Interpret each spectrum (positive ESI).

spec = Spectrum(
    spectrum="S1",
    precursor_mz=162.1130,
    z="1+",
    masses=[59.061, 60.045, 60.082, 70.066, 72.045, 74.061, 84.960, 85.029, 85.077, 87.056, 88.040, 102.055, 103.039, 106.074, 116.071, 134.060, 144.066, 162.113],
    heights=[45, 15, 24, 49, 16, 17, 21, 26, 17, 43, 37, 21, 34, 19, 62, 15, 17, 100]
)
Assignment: Ion formula C7H16NO3+; adduct and structure open. tR 36 s.
Assigned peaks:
- m/z 60.045 C2H6NO+ loss of C5H10O2
- m/z 60.082 C3H10N+ loss of C4H6O3
- m/z 70.066 C4H8N+ loss of C3H8O3
- m/z 72.045 C3H6NO+ loss of C4H10O2
- m/z 74.061 C3H8NO+ loss of C4H8O2
- m/z 85.029 C4H5O2+ loss of C3H11NO
- m/z 88.040 C3H6NO2+ loss of C4H10O
- m/z 102.055 C4H8NO2+ loss of C3H8O
- m/z 103.039 C4H7O3+ loss of C3H9N
- m/z 116.071 C5H10NO2+ loss of C2H6O
- m/z 162.113 C7H16NO3+ (precursor)

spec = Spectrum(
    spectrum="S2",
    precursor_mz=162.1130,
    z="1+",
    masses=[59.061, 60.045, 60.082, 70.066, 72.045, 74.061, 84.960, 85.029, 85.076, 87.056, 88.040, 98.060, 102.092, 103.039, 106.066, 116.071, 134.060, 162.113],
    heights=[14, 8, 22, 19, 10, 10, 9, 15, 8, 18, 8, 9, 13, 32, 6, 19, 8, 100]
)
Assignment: Ion formula C7H16NO3+; adduct and structure open. tR 31 s.
Assigned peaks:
- m/z 60.045 C2H6NO+ loss of C5H10O2
- m/z 60.082 C3H10N+ loss of C4H6O3
- m/z 70.066 C4H8N+ loss of C3H8O3
- m/z 72.045 C3H6NO+ loss of C4H10O2
- m/z 74.061 C3H8NO+ loss of C4H8O2
- m/z 85.029 C4H5O2+ loss of C3H11NO
- m/z 88.040 C3H6NO2+ loss of C4H10O
- m/z 98.060 C5H8NO+ loss of C2H8O2
- m/z 102.092 C5H12NO+ loss of C2H4O2
- m/z 103.039 C4H7O3+ loss of C3H9N
- m/z 116.071 C5H10NO2+ loss of C2H6O
- m/z 162.113 C7H16NO3+ (precursor)

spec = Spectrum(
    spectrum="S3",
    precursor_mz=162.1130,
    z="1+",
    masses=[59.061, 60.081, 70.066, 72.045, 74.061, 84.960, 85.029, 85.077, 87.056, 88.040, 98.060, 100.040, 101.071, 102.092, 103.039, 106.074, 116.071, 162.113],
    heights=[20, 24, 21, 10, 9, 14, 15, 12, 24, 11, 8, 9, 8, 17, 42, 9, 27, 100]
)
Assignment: Ion formula C7H16NO3+; adduct and structure open. tR 31 s.
Assigned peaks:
- m/z 60.081 C3H10N+ loss of C4H6O3
- m/z 70.066 C4H8N+ loss of C3H8O3
- m/z 72.045 C3H6NO+ loss of C4H10O2
- m/z 74.061 C3H8NO+ loss of C4H8O2
- m/z 85.029 C4H5O2+ loss of C3H11NO
- m/z 88.040 C3H6NO2+ loss of C4H10O
- m/z 98.060 C5H8NO+ loss of C2H8O2
- m/z 100.040 C4H6NO2+ loss of C3H10O
- m/z 102.092 C5H12NO+ loss of C2H4O2
- m/z 103.039 C4H7O3+ loss of C3H9N
- m/z 116.071 C5H10NO2+ loss of C2H6O
- m/z 162.113 C7H16NO3+ (precursor)

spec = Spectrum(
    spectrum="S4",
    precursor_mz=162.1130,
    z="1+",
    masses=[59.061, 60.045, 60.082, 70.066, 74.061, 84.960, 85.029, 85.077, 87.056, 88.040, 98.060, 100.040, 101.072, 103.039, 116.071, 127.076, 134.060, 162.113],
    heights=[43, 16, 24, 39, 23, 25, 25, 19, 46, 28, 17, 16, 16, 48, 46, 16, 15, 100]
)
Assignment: Ion formula C7H16NO3+; adduct and structure open. tR 34 s.
Assigned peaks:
- m/z 60.045 C2H6NO+ loss of C5H10O2
- m/z 60.082 C3H10N+ loss of C4H6O3
- m/z 70.066 C4H8N+ loss of C3H8O3
- m/z 74.061 C3H8NO+ loss of C4H8O2
- m/z 85.029 C4H5O2+ loss of C3H11NO
- m/z 88.040 C3H6NO2+ loss of C4H10O
- m/z 98.060 C5H8NO+ loss of C2H8O2
- m/z 100.040 C4H6NO2+ loss of C3H10O
- m/z 103.039 C4H7O3+ loss of C3H9N
- m/z 116.071 C5H10NO2+ loss of C2H6O
- m/z 127.076 C7H11O2+ loss of H2O + NH3
- m/z 162.113 C7H16NO3+ (precursor)

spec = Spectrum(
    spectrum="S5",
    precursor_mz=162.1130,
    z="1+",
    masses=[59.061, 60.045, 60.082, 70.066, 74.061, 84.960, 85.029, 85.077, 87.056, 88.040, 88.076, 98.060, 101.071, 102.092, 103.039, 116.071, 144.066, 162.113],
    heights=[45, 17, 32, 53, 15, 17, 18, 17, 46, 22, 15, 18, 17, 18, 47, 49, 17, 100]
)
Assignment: Ion formula C7H16NO3+; adduct and structure open. tR 35 s.
Assigned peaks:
- m/z 60.045 C2H6NO+ loss of C5H10O2
- m/z 60.082 C3H10N+ loss of C4H6O3
- m/z 70.066 C4H8N+ loss of C3H8O3
- m/z 74.061 C3H8NO+ loss of C4H8O2
- m/z 85.029 C4H5O2+ loss of C3H11NO
- m/z 88.040 C3H6NO2+ loss of C4H10O
- m/z 88.076 C4H10NO+ loss of C3H6O2
- m/z 98.060 C5H8NO+ loss of C2H8O2
- m/z 102.092 C5H12NO+ loss of C2H4O2
- m/z 103.039 C4H7O3+ loss of C3H9N
- m/z 116.071 C5H10NO2+ loss of C2H6O
- m/z 162.113 C7H16NO3+ (precursor)

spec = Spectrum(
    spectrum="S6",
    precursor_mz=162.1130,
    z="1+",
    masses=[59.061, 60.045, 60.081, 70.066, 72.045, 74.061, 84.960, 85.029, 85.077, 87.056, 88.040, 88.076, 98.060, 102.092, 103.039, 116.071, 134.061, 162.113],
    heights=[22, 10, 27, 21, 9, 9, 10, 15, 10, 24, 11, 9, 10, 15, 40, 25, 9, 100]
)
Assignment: Ion formula C7H16NO3+; adduct and structure open. tR 32 s.
Assigned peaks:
- m/z 60.045 C2H6NO+ loss of C5H10O2
- m/z 60.081 C3H10N+ loss of C4H6O3
- m/z 70.066 C4H8N+ loss of C3H8O3
- m/z 72.045 C3H6NO+ loss of C4H10O2
- m/z 74.061 C3H8NO+ loss of C4H8O2
- m/z 85.029 C4H5O2+ loss of C3H11NO
- m/z 88.040 C3H6NO2+ loss of C4H10O
- m/z 88.076 C4H10NO+ loss of C3H6O2
- m/z 98.060 C5H8NO+ loss of C2H8O2
- m/z 102.092 C5H12NO+ loss of C2H4O2
- m/z 103.039 C4H7O3+ loss of C3H9N
- m/z 116.071 C5H10NO2+ loss of C2H6O
- m/z 162.113 C7H16NO3+ (precursor)

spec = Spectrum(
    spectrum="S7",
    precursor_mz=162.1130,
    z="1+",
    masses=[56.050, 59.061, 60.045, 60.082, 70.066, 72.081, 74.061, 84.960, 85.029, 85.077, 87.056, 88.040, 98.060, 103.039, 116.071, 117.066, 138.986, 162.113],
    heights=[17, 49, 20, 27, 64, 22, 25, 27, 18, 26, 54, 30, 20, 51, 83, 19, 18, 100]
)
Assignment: Ion formula C7H16NO3+; adduct and structure open. tR 36 s.
Assigned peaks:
- m/z 56.050 C3H6N+ loss of C4H10O3
- m/z 60.045 C2H6NO+ loss of C5H10O2
- m/z 60.082 C3H10N+ loss of C4H6O3
- m/z 70.066 C4H8N+ loss of C3H8O3
- m/z 72.081 C4H10N+ loss of C3H6O3
- m/z 74.061 C3H8NO+ loss of C4H8O2
- m/z 85.029 C4H5O2+ loss of C3H11NO
- m/z 88.040 C3H6NO2+ loss of C4H10O
- m/z 98.060 C5H8NO+ loss of C2H8O2
- m/z 103.039 C4H7O3+ loss of C3H9N
- m/z 116.071 C5H10NO2+ loss of C2H6O
- m/z 162.113 C7H16NO3+ (precursor)

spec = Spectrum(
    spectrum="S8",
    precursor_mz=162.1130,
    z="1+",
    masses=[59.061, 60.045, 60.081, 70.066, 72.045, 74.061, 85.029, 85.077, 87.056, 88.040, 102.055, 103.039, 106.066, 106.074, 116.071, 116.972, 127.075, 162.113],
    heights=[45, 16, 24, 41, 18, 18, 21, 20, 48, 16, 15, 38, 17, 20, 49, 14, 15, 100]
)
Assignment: Ion formula C7H16NO3+; adduct and structure open. tR 34 s.
Assigned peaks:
- m/z 60.045 C2H6NO+ loss of C5H10O2
- m/z 60.081 C3H10N+ loss of C4H6O3
- m/z 70.066 C4H8N+ loss of C3H8O3
- m/z 72.045 C3H6NO+ loss of C4H10O2
- m/z 74.061 C3H8NO+ loss of C4H8O2
- m/z 85.029 C4H5O2+ loss of C3H11NO
- m/z 88.040 C3H6NO2+ loss of C4H10O
- m/z 102.055 C4H8NO2+ loss of C3H8O
- m/z 103.039 C4H7O3+ loss of C3H9N
- m/z 116.071 C5H10NO2+ loss of C2H6O
- m/z 127.075 C7H11O2+ loss of H2O + NH3
- m/z 162.113 C7H16NO3+ (precursor)

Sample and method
Mass spectrometer: Q Exactive Plus
Sample: run type: pooled QC
Project: Swabbing Project Massive Documents data
Tags: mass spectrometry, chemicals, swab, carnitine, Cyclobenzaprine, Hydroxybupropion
